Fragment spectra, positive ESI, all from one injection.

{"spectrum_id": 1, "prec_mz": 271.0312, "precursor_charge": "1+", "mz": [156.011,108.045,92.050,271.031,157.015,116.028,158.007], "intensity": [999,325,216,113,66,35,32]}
sulfamethizole, C9H10N4O2S2, [M+H]+, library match (level 2). SMILES Cc1nnc(NS(=O)(=O)c2ccc(N)cc2)s1. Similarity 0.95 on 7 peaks. tR 152 s.
Peak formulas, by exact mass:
92.050 = C6H6N+ from *c1ccc(N)cc1
108.045 = C6H6NO+
116.028 = C3H6N3S+
156.011 = C6H6NO2S+ from *S(=O)(=O)c1ccc(N)cc1
271.031 = precursor

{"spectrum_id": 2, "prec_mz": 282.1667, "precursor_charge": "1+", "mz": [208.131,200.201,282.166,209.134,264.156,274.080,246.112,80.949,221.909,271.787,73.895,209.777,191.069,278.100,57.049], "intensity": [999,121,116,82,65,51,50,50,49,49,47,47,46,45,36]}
Unassigned. tR 201 s.

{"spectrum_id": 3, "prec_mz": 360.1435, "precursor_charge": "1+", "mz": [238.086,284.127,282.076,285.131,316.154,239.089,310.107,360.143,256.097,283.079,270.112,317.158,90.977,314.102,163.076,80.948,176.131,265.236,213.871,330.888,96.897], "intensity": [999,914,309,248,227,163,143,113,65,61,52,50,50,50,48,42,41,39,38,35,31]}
Likely formula C19H21NO6 ([M+H]+, ion C19H22NO6+). tR 149 s.
Peak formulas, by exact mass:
163.076 = C10H11O2+
238.086 = C15H12NO2+
256.097 = C15H14NO3+
270.112 = C16H16NO3+ loss of C3H6O3
282.076 = C16H12NO4+ loss of C3H10O2
284.127 = C17H18NO3+ loss of C2H4O3
310.107 = C18H16NO4+ loss of CH6O2
314.102 = C17H16NO5+ loss of C2H6O
316.154 = C18H22NO4+ loss of CO2
360.143 = precursor

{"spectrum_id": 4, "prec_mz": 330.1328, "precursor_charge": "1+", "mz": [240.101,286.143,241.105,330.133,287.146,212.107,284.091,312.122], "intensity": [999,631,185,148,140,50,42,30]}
Likely formula C18H19NO5 ([M+H]+, ion C18H20NO5+). tR 152 s.
Peak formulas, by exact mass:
212.107 = C14H14NO+
240.101 = C15H14NO2+ loss of C3H6O3
286.143 = C17H20NO3+ loss of CO2
330.133 = precursor

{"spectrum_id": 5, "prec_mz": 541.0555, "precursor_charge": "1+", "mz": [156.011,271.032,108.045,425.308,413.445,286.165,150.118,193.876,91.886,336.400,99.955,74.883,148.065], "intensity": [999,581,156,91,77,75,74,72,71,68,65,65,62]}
No confident match or formula. tR 153 s.

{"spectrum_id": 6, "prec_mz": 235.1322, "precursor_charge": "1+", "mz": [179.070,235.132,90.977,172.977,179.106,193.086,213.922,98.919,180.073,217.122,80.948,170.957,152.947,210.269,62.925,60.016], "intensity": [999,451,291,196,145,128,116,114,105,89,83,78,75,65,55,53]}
The ion is C14H19O3+. tR 183 s.
Structure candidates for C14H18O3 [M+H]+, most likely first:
1-[2,4-dihydroxy-3-(3-methylbut-2-enyl)phenyl]propan-1-one, CCC(=O)c1ccc(O)c(CC=C(C)C)c1O: 10%
something else: 90%
Peak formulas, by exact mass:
179.070 = C10H11O3+ loss of C4H8
179.106 = C11H15O2+ loss of C3H4O
193.086 = C11H13O3+ loss of C3H6
217.122 = C14H17O2+ loss of H2O
235.132 = precursor

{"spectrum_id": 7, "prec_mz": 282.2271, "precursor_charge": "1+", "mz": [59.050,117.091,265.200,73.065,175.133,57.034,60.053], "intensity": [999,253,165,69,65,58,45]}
Likely formula C13H28O5 ([M+NH4]+, ion C13H32NO5+). tR 188 s.
Structure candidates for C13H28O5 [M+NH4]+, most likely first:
3-[3-[3-(3-methoxypropoxy)propoxy]propoxy]propan-1-ol, COCCCOCCCOCCCOCCCO: 10%
COCC(C)OCC(C)OCC(C)OCC(C)O: 6%
something else: 84%
Peak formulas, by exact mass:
57.034 = C3H5O+
59.050 = C3H7O+
73.065 = C4H9O+
117.091 = C6H13O2+
265.200 = C13H29O5+ loss of NH3

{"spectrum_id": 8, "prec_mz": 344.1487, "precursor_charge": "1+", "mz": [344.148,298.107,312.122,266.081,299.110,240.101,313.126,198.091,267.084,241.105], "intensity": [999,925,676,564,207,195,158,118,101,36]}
Likely formula C19H21NO5 ([M+H]+, ion C19H22NO5+). tR 175 s.
Peak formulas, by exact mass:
198.091 = C13H12NO+
240.101 = C15H14NO2+
266.081 = C16H12NO3+ loss of C3H10O2
298.107 = C17H16NO4+ loss of C2H6O
312.122 = C18H18NO4+ loss of CH4O
344.148 = precursor

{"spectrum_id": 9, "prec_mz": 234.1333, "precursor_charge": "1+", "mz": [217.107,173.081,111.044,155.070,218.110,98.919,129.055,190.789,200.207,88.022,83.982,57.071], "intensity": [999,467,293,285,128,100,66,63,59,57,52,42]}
The ion is C10H20NO5+. tR 163 s.
Peak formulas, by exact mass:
57.071 = C4H9+
111.044 = C6H7O2+
129.055 = C6H9O3+
155.070 = C8H11O3+ loss of C2H9NO2
173.081 = C8H13O4+ loss of C2H7NO
217.107 = C10H17O5+ loss of NH3

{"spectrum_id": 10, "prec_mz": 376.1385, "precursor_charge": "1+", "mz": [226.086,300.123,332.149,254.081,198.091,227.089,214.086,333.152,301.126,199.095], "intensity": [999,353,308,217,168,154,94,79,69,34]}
The ion is C19H22NO7+. tR 155 s.
Peak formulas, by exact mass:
198.091 = C13H12NO+
214.086 = C13H12NO2+
226.086 = C14H12NO2+
254.081 = C15H12NO3+
300.123 = C17H18NO4+ loss of C2H4O3
332.149 = C18H22NO5+ loss of CO2

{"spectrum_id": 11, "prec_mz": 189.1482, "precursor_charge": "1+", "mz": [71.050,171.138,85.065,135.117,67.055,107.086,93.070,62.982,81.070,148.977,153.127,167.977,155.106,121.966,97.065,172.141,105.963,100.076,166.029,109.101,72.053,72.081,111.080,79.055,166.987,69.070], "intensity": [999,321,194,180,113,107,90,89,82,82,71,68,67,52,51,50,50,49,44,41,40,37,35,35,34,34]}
Likely formula C10H20O3 ([M+H]+, ion C10H21O3+). tR 148 s.
Peak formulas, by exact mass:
67.055 = C5H7+
71.050 = C4H7O+
81.070 = C6H9+
85.065 = C5H9O+
93.070 = C7H9+ loss of C3H12O3
97.065 = C6H9O+ loss of C4H12O2
107.086 = C8H11+ loss of C2H10O3
109.101 = C8H13+ loss of C2H8O3
135.117 = C10H15+ loss of 3 H2O
153.127 = C10H17O+ loss of 2 H2O
155.106 = C9H15O2+ loss of CH6O
171.138 = C10H19O2+ loss of H2O

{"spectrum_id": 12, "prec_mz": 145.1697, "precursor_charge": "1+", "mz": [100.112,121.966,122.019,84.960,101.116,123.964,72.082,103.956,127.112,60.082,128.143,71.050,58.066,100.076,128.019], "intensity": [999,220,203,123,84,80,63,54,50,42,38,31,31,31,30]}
Likely formula C8H20N2 ([M+H]+, ion C8H21N2+). tR 141 s.
Structure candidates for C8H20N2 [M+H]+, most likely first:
N,N'-diethylbutane-1,4-diamine, CCNCCCCNCC: 28%
something else: 72%
Peak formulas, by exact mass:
60.082 = C3H10N+ loss of C5H11N
72.082 = C4H10N+ loss of C4H11N
100.112 = C6H14N+ loss of C2H7N

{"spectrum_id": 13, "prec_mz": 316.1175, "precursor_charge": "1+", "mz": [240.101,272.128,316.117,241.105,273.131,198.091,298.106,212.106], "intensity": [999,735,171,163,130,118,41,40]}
Tentative composition C17H18NO5+. tR 139 s.
Peak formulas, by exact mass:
198.091 = C13H12NO+
212.106 = C14H14NO+
240.101 = C15H14NO2+ loss of C2H4O3
272.128 = C16H18NO3+ loss of CO2
316.117 = precursor

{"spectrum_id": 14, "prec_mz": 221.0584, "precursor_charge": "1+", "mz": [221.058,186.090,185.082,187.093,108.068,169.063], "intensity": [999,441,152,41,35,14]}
Likely formula C10H9ClN4 ([M+H]+, ion C10H10ClN4+). tR 168 s.
Structure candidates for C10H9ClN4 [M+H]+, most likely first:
4-N-(6-chloropyridazin-3-yl)benzene-1,4-diamine, Nc1ccc(Nc2ccc(Cl)nn2)cc1: 15%
4-N-(5-chloropyrimidin-2-yl)benzene-1,4-diamine, Nc1ccc(Nc2ncc(Cl)cn2)cc1: 4%
Nc1ccc(Nc2nccc(Cl)n2)cc1 (in silico): 3%
something else: 78%
Peak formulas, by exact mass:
185.082 = C10H9N4+ loss of HCl
186.090 = C10H10N4+•
221.058 = precursor

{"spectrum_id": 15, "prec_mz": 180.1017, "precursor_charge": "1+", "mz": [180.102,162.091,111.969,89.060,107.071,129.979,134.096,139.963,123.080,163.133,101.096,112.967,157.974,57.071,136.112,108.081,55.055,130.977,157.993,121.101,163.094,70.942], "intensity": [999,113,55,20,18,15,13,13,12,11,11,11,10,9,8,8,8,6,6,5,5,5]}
Likely formula C10H13NO2 ([M+H]+, ion C10H14NO2+). tR 163 s.
Peak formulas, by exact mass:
55.055 = C4H7+
57.071 = C4H9+
108.081 = C7H10N+ loss of C3H4O2
121.101 = C9H13+ loss of CHNO2
123.080 = C8H11O+ loss of C2H3NO
134.096 = C9H12N+ loss of CH2O2
136.112 = C9H14N+ loss of CO2
162.091 = C10H12NO+ loss of H2O
180.102 = precursor

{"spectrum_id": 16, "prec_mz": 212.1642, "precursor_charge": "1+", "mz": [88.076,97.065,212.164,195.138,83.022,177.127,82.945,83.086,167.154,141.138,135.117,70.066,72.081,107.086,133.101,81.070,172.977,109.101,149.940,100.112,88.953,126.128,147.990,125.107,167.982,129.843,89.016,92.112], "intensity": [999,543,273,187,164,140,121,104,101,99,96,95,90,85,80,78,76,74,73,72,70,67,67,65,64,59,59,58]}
The ion is C12H22NO2+. tR 164 s.
Peak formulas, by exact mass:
70.066 = C4H8N+
72.081 = C4H10N+
81.070 = C6H9+
83.086 = C6H11+
88.076 = C4H10NO+
97.065 = C6H9O+
100.112 = C6H14N+
107.086 = C8H11+
109.101 = C8H13+
126.128 = C8H16N+ loss of C4H6O2
133.101 = C10H13+ loss of C2H9NO2
135.117 = C10H15+ loss of C2H7NO2
177.127 = C12H17O+ loss of H2O + NH3
195.138 = C12H19O2+ loss of NH3
212.164 = precursor

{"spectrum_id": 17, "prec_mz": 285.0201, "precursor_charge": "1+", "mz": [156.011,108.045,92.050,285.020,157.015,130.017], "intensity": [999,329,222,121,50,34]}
[M+H]+, C10H9ClN4O2S, c1cc(NS(=O)(=O)c2ccc(N)cc2)nnc1Cl, Sulfachloropyridazine [level 2] Alternative with the same formula: Sulfaclozine (Nc1ccc(S(=O)(=O)Nc2cncc(Cl)n2)cc1). tR 168 s.
Peak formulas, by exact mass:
92.050 = C6H6N+
108.045 = C6H6NO+
130.017 = C4H5ClN3+
156.011 = C6H6NO2S+
285.020 = precursor

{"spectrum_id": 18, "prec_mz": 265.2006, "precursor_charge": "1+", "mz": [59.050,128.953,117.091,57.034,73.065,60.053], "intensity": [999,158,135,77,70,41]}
Likely formula C13H28O5 ([M+H]+, ion C13H29O5+). tR 187 s.
Structure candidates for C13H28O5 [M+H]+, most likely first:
COCC(C)OCC(C)OCC(C)OCC(C)O: 9%
2-[2-[2-(2-methoxypropoxy)propoxy]propoxy]propan-1-ol, COC(C)COC(C)COC(C)COC(C)CO: 8%
something else: 83%
Peak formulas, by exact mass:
57.034 = C3H5O+
59.050 = C3H7O+
73.065 = C4H9O+
117.091 = C6H13O2+

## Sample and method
MS platform: Q Exactive
Run type: pooled QC
Project: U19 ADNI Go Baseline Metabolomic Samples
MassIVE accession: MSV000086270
